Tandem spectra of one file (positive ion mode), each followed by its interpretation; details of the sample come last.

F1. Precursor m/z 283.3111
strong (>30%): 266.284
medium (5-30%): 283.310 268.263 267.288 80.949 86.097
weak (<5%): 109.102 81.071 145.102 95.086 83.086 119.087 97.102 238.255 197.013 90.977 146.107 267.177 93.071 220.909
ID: Composition C18H39N2+; not identified further. Class: Organonitrogen compounds. (p = 0.99). Observed at 4.8 min.
Peaks:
86.097: C5H12N+
266.284: C18H36N+ (loss of NH3)
283.310: C18H39N2+ (precursor)

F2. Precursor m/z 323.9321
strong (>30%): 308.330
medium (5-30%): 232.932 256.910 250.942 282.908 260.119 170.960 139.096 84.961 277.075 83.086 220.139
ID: No annotation. Observed at 3.9 min.

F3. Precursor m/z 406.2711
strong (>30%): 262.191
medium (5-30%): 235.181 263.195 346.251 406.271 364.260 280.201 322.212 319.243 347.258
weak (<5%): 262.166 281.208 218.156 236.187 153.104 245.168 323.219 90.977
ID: Composition C22H36N3O4+; not identified further. (p = 0.99). Observed at 4.9 min.
Peaks:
235.181: C14H23N2O+
262.191: C15H24N3O+
280.201: C15H26N3O2+
322.212: C17H28N3O3+ (loss of C5H8O)
364.260: C20H34N3O3+ (loss of C2H2O)
406.271: C22H36N3O4+ (precursor)

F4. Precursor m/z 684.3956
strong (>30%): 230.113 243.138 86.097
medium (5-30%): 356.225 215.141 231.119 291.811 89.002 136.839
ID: Composition C31H54N7O10+; not identified further. Class: Carboxylic acids and derivatives. (p = 0.98). Observed at 2.4 min.
Peaks:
215.141: C13H17N3+•
230.113: C9H16N3O4+
243.138: C16H19O2+
356.225: C11H30N7O6+

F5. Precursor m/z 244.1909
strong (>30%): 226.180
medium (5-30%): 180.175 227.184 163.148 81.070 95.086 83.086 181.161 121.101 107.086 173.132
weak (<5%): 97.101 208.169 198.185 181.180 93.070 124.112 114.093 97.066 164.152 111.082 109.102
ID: Ion C13H26NO3+, likely [M+H]+ of C13H25NO3; structure open. Class: Fatty Acyls. (p = 0.97). Observed at 3.7 min.
Ranked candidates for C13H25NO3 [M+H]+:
13-amino-13-oxotridecanoic acid, NC(=O)CCCCCCCCCCCC(=O)O (in silico) 21%
not listed 79%
Peaks:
81.070: C6H9+
83.086: C6H11+
95.086: C7H11+
97.101: C7H13+
107.086: C8H11+
121.101: C9H13+
163.148: C12H19+ (loss of CH7NO3)
173.132: C13H17+ (loss of H9NO3)
180.175: C12H22N+ (loss of CH2O2 + H2O)
198.185: C12H24NO+ (loss of CH2O2)
208.169: C13H22NO+ (loss of 2 H2O)
226.180: C13H24NO2+ (loss of H2O)

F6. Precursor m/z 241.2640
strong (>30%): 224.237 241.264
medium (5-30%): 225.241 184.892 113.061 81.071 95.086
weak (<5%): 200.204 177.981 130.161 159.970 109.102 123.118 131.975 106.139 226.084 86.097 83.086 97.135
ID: Composition C15H33N2+; not identified further. (p = 0.99). Observed at 4.9 min.
Peaks:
81.071: C6H9+
95.086: C7H11+
224.237: C15H30N+ (loss of NH3)
241.264: C15H33N2+ (precursor)

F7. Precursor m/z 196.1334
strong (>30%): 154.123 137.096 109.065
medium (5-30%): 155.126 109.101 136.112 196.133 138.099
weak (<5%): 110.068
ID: Composition C11H18NO2+; not identified further. (p = 1.00). Observed at 2.3 min.
Peaks:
109.065: C7H9O+ (loss of C4H9NO)
109.101: C8H13+ (loss of C3H5NO2)
136.112: C9H14N+ (loss of C2H4O2)
137.096: C9H13O+ (loss of C2H5NO)
154.123: C9H16NO+ (loss of C2H2O)
196.133: C11H18NO2+ (precursor)

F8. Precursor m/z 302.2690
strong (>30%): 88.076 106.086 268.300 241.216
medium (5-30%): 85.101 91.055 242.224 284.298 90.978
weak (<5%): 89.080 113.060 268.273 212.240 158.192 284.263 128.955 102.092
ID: Ion C17H36NO3+, likely [M+H]+ of C17H35NO3; structure open. Class: Fatty Acyls. (p = 0.95). Observed at 5.0 min.
Ranked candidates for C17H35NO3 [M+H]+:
N,N-bis(2-hydroxyethyl)tridecanamide, CCCCCCCCCCCCC(=O)N(CCO)CCO 48%
2-(2-hydroxyethylamino)ethyl tridecanoate, CCCCCCCCCCCCC(=O)OCCNCCO 6%
not listed 46%
Peaks:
85.101: C6H13+
88.076: C4H10NO+
91.055: C7H7+
106.086: C4H12NO2+
241.216: C15H29O2+ (loss of C2H7NO)

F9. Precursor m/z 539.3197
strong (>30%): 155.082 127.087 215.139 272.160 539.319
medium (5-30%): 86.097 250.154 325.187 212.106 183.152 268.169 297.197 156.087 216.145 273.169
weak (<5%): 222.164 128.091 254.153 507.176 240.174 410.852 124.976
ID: Ion C25H43N6O7+, likely [M+H]+ of C25H42N6O7; structure open. Class: Polypeptides. (p = 0.98). Observed at 2.2 min.
Ranked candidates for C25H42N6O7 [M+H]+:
CCC(C)C(NC(=O)C1CCCN1C(=O)CN)C(=O)NCC(=O)N1CCCC1C(=O)NC(C(=O)O)C(C)C 25%
CC(C)CC(NC(=O)C1CCCN1C(=O)CN)C(=O)NCC(=O)N1CCCC1C(=O)NC(C(=O)O)C(C)C (in silico) 6%
not listed 69%
Peaks:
86.097: C5H12N+
127.087: C6H11N2O+
155.082: C7H11N2O2+
212.106: C14H14NO+
215.139: C10H19N2O3+
250.154: C13H20N3O2+
268.169: C18H22NO+
272.160: C12H22N3O4+
273.169: C14H25O5+
297.197: C19H25N2O+
325.187: C15H25N4O4+
539.319: C25H43N6O7+ (precursor)

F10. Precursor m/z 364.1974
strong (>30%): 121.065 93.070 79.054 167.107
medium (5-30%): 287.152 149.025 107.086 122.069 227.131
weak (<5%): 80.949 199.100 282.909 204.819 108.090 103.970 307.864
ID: Ion C16H30NO8+, likely [M+NH4]+ of C16H26O8; structure open. (p = 0.97). Observed at 4.0 min.
Ranked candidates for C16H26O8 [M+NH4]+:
(3,5,6-triacetyloxy-2-methylheptyl) acetate, CC(=O)OCC(C)C(CC(OC(C)=O)C(C)OC(C)=O)OC(C)=O 7%
[6-acetyloxy-2,5-bis(acetyloxymethyl)hexyl] acetate, CC(=O)OCC(CCC(COC(C)=O)COC(C)=O)COC(C)=O 4%
not listed 89%
Peaks:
79.054: C6H7+
93.070: C7H9+
107.086: C8H11+
121.065: C8H9O+
167.107: C10H15O2+

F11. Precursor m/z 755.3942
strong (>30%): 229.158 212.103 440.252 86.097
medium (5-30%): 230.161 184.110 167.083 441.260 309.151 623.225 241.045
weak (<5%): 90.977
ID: Ion C33H55N8O12+, likely [M+H]+ of C33H54N8O12; structure open. (p = 0.93). Observed at 2.4 min.
Peaks:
86.097: C5H12N+
212.103: C9H14N3O3+
229.158: C16H21O+
241.045: C9H9N2O6+
309.151: C9H21N6O6+

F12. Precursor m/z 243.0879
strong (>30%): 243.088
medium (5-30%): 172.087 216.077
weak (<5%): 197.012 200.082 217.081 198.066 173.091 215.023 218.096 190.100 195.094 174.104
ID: Level 2: lumichrome | C12H10N4O2 | [M+H]+ | c1(=O)[nH]c(=O)[nH]c2nc3cc(C)c(C)cc3nc12. Belongs to Organoheterocyclic compounds > Pteridines and derivatives. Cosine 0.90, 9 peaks. Observed at 2.7 min.
Peaks:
172.087: C10H10N3+ (loss of C2HNO2)
198.066: C11H8N3O+ (loss of CH3NO)
200.082: C11H10N3O+ (loss of HNCO)
216.077: C11H10N3O2+ (loss of HCN)
243.088: C12H11N4O2+ (precursor)

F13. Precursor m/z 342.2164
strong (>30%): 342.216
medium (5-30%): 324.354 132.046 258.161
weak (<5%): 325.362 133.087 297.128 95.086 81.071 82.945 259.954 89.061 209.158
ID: No confident match or formula. Observed at 4.7 min.

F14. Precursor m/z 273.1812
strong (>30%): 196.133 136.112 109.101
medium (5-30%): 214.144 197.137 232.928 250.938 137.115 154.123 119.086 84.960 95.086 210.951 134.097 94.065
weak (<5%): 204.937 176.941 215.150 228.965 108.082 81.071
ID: Ion C13H25N2O4+, likely [M+NH4]+ of C13H21NO4; structure open. (p = 0.94). Observed at 3.8 min.
Peaks:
94.065: C6H8N+
95.086: C7H11+
109.101: C8H13+
119.086: C9H11+
134.097: C9H12N+
136.112: C9H14N+
154.123: C9H16NO+
196.133: C11H18NO2+ (loss of C2H7NO2)
214.144: C11H20NO3+ (loss of C2H5NO)

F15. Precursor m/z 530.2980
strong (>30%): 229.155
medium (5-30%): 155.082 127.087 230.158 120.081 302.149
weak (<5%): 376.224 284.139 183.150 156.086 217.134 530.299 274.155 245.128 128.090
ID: Ion C27H40N5O6+, likely [M+H]+ of C27H39N5O6; structure open. Class: Polypeptides. (p = 0.99). Observed at 2.8 min.
Ranked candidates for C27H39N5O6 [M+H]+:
CCC(C)C(NC(=O)C1CCCN1C(=O)C(Cc1ccccc1)NC(=O)C1CCCN1C(=O)CN)C(=O)O 49%
CC(C)CC(NC(=O)C1CCCN1C(=O)C(Cc1ccccc1)NC(=O)C1CCCN1C(=O)CN)C(=O)O 21%
not listed 30%
Peaks:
120.081: C8H10N+
127.087: C6H11N2O+
155.082: C7H11N2O2+
229.155: C11H21N2O3+
302.149: C16H20N3O3+
376.224: C20H30N3O4+
530.299: C27H40N5O6+ (precursor)

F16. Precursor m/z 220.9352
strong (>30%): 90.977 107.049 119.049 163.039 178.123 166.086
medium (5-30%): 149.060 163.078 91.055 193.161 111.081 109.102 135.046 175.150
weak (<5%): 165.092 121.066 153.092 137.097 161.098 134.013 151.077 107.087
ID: Unassigned. Observed at 4.6 min.

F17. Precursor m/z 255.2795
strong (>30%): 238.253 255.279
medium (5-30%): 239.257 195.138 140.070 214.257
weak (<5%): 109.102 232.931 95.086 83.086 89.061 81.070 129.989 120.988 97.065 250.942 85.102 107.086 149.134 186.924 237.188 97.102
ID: Ion C16H35N2+, likely [M+H]+ of C16H34N2; structure open. (p = 0.95). Observed at 4.9 min.
Ranked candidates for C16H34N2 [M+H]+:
hexadec-6-ene-1,16-diamine, NCCCCCC=CCCCCCCCCCN 16%
hexadec-8-ene-1,16-diamine, NCCCCCCCC=CCCCCCCCN 10%
not listed 74%
Peaks:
83.086: C6H11+
95.086: C7H11+
238.253: C16H32N+ (loss of NH3)
255.279: C16H35N2+ (precursor)

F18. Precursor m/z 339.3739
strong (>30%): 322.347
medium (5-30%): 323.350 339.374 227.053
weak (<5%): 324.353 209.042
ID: Ion C22H47N2+, likely [M+H]+ of C22H46N2; structure open. Class: Organonitrogen compounds. (p = 0.98). Observed at 4.9 min.
Ranked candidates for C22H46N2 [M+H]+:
N'-[(Z)-octadec-9-enyl]butane-1,4-diamine, CCCCCCCCC=CCCCCCCCCNCCCCN 46%
CCCCCCCCC=CCCCCCCCCCNCCCN (in silico) 4%
not listed 50%
Peaks:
322.347: C22H44N+ (loss of NH3)
339.374: C22H47N2+ (precursor)

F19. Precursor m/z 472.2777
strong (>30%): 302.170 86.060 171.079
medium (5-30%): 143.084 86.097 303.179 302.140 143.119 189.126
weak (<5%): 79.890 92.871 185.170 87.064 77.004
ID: Ion C21H38N5O7+, likely [M+H]+ of C21H37N5O7; structure open. Class: Carboxylic acids and derivatives. (p = 0.95). Observed at 2.4 min.
Peaks:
86.060: C4H8NO+
86.097: C5H12N+
171.079: C10H9N3+•
302.170: C13H24N3O5+

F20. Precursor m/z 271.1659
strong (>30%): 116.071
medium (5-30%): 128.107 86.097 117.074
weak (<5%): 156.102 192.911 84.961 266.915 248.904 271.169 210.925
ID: Ion C13H23N2O4+, likely [M+H]+ of C13H22N2O4; structure open. Class: Carboxylic acids and derivatives. (p = 0.97). Observed at 2.4 min.
Ranked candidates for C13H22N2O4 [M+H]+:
CC(=O)NC(CC(C)C)C(=O)N1CCCC1C(=O)O 10%
CCC(C)C(NC(C)=O)C(=O)N1CCCC1C(=O)O (in silico) 7%
not listed 83%
Peaks:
86.097: C5H12N+
116.071: C5H10NO2+
128.107: C7H14NO+

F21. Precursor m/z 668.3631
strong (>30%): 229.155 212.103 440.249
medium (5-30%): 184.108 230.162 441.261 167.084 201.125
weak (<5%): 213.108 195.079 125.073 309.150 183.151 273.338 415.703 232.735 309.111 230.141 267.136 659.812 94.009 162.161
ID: Ion C30H50N7O10+, likely [M+H]+ of C30H49N7O10; structure open. Class: Peptidomimetics. (p = 0.98). Observed at 2.4 min.
Peaks:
184.108: C8H14N3O2+
212.103: C9H14N3O3+
229.155: C11H21N2O3+
230.162: C9H20N5O2+

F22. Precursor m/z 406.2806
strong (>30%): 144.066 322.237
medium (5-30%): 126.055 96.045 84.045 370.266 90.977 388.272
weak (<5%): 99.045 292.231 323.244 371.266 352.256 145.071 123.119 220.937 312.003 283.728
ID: Ion C20H40NO7+, likely [M+H]+ of C20H39NO7; structure open. (p = 0.98). Observed at 4.4 min.
Ranked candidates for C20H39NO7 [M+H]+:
CCCCCCCCCCCC(O)CC(=O)NC(C=O)C(O)C(O)C(O)CO 15%
CCCCCCCCCCCC(O)CC(=O)NC1C(O)OC(CO)C(O)C1O (in silico) 6%
CCCCCCCCCCCCC(O)C(=O)NC(C=O)C(O)C(O)C(O)CO 4%
not listed 75%
Peaks:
84.045: C4H6NO+
96.045: C5H6NO+
99.045: C5H7O2+
126.055: C6H8NO2+
144.066: C6H10NO3+
322.237: C19H32NO3+ (loss of CH8O4)
323.244: C16H35O6+ (loss of C4H5NO)

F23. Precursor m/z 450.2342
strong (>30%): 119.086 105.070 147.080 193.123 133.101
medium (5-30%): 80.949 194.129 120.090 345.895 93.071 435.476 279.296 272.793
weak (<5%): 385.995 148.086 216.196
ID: Ion C20H36NO10+, likely [M+NH4]+ of C20H32O10; structure open. Class: Carboxylic acids and derivatives. (p = 0.94). Observed at 4.3 min.
Ranked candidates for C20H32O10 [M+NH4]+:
5,6,7,8-tetraacetyloxydodecanoic acid, CCCCC(OC(C)=O)C(OC(C)=O)C(OC(C)=O)C(CCCC(=O)O)OC(C)=O 8%
CC(=O)OCCC(CC(CC(CC(C)OC(C)=O)OC(C)=O)OC(C)=O)OC(C)=O (in silico) 4%
not listed 88%
Peaks:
105.070: C8H9+
119.086: C9H11+
133.101: C10H13+
147.080: C10H11O+
193.123: C12H17O2+
216.196: C12H26NO2+

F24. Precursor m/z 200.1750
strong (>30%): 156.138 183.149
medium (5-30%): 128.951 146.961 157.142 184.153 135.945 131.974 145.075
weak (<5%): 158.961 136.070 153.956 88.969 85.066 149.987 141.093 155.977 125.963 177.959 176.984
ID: Composition C10H22N3O+; not identified further. (p = 0.97). Observed at 2.9 min.
Peaks:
156.138: C9H18NO+ (loss of CH4N2)
183.149: C10H19N2O+ (loss of NH3)

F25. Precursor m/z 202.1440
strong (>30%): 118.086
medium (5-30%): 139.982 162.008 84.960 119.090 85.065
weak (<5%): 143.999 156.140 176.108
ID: Ion C10H20NO3+, likely [M+H]+ of C10H19NO3; structure open. Class: Carboxylic acids and derivatives. (p = 0.98). Observed at 2.5 min.
Peaks:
85.065: C5H9O+
118.086: C5H12NO2+ (loss of C5H8O)

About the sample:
Organism: Zea mays with Bacillus subtilis
Acquired on: Q-Exactive
Study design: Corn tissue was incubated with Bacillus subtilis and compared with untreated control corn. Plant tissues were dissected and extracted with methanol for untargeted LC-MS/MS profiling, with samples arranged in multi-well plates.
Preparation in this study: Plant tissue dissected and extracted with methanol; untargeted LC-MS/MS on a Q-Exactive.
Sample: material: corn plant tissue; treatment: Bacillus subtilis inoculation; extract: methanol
Title: Corn-Bacillus Interaction V
